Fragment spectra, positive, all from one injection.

{"title": "F1", "prec_mz": 102.0915, "z": "1+", "peak_list": [[56.9653, 5], [57.0704, 51, "C4H9+ (loss of CH3NO)"], [58.0656, 9, "C3H8N+ (loss of C2H4O)"], [60.0449, 4, "C2H6NO+ (loss of C3H6)"], [72.0811, 4, "C4H10N+ (loss of CH2O)"], [74.0968, 29, "C4H12N+ (loss of CO)"], [84.0810, 18, "C5H10N+ (loss of H2O)"], [84.9599, 10], [85.0649, 7, "C5H9O+ (loss of NH3)"], [102.0915, 100, "C5H12NO+ (precursor)"]]}
Result: Ion formula C5H12NO+; adduct and structure open. Estimated probability 1.00. Observed at 0.8 min.

{"title": "F2", "prec_mz": 286.0746, "z": "1+", "peak_list": [[63.0003, 4, "C2H4Cl+"], [63.9906, 3], [82.9451, 7], [84.1072, 3], [98.0031, 4], [121.0762, 7, "C7H9N2+ (loss of C8H4ClNO)"], [196.9123, 4], [222.1031, 7, "C14H12N3+ (loss of CHClO)"], [250.0979, 19, "C15H12N3O+ (loss of HCl)"], [286.0744, 100, "C15H13ClN3O+ (precursor)"]]}
Result: Ion C15H13ClN3O+, likely [M+H]+ of C15H12ClN3O; structure open. Estimated probability 0.93. Observed at 2.4 min.
Structure candidates for C15H12ClN3O [M+H]+, most likely first: 7-Aminoclonazepam, Nc1ccc2c(c1)C(c1ccccc1Cl)=NCC(=O)N2: 0.36; C=CCn1c(-c2cccnc2Cl)nc2c(O)cccc21 (in silico): 0.03; something else: 0.61

{"title": "F3", "prec_mz": 330.2280, "z": "1+", "peak_list": [[76.0760, 9, "C3H10NO+"], [80.9482, 4], [84.0811, 5, "C5H10N+"], [90.9769, 3], [115.0392, 4], [116.1073, 100, "C6H14NO+"], [117.1107, 5], [123.1170, 17, "C9H15+"], [142.1228, 5, "C8H16NO+ (loss of C9H16O4)"], [330.2281, 48, "C17H32NO5+ (precursor)"]]}
Result: Ion C17H32NO5+, likely [M+H]+ of C17H31NO5; structure open. Class: Fatty Acyls. Estimated probability 0.94. Observed at 2.5 min.
Structure candidates for C17H31NO5 [M+H]+, most likely first: COCCN1C(C)(C)CC(OC(=O)CCCC(=O)O)CC1(C)C (in silico): 0.09; COCCN1C(C)(C)CC(OC(=O)CCC(=O)OC)CC1(C)C (in silico): 0.06; something else: 0.85

{"title": "F4", "prec_mz": 123.0807, "z": "1+", "peak_list": [[56.9653, 18], [70.0130, 20], [79.0181, 89, "C5H3O+ (loss of C3H8)"], [81.0703, 3], [83.0606, 7], [88.0233, 33], [91.8915, 4], [100.0245, 16], [107.0606, 3], [123.0807, 100, "C8H11O+ (precursor)"]]}
Result: Ion C8H11O+, likely [M+H]+ of C8H10O; structure open. Estimated probability 0.97. Observed at 3.6 min.

{"title": "F5", "prec_mz": 426.3432, "z": "1+", "peak_list": [[57.0704, 12, "C4H9+"], [59.0497, 100, "C3H7O+"], [89.0598, 16, "C4H9O2+"], [90.9768, 12], [103.0755, 18, "C5H11O2+"], [115.1119, 12, "C7H15O+"], [133.0864, 7, "C6H13O3+"], [147.1016, 5, "C7H15O3+"], [159.1383, 11, "C9H19O2+"], [173.1541, 8, "C10H21O2+"]]}
Result: Ion C21H48NO7+, likely [M+NH4]+ of C21H44O7; structure open. Estimated probability 0.94. Observed at 4.8 min.

{"title": "F6", "prec_mz": 220.1196, "z": "1+", "peak_list": [[95.0607, 21, "C5H7N2+ (loss of C5H7N3O)"], [109.0764, 22, "C6H9N2+ (loss of C4H5N3O)"], [110.0717, 29, "C5H8N3+ (loss of C5H6N2O)"], [112.0873, 33, "C5H10N3+ (loss of C5H4N2O)"], [136.0873, 36, "C7H10N3+ (loss of C3H4N2O)"], [137.0826, 85, "C6H9N4+ (loss of C4H5NO)"], [161.0825, 37, "C8H9N4+ (loss of C2H5NO)"], [178.1092, 100, "C8H12N5+ (loss of C2H2O)"], [179.0931, 66, "C8H11N4O+ (loss of C2H3N)"], [179.1302, 22]]}
Result: Tentative composition C10H14N5O+. Estimated probability 0.69. Observed at 7.9 min.

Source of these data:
Organism: Homo sapiens
Mass spectrometer: Q Exactive
This injection: material: serum
Project: U19 T1000 Serum Untargeted Metabolomics
Keywords: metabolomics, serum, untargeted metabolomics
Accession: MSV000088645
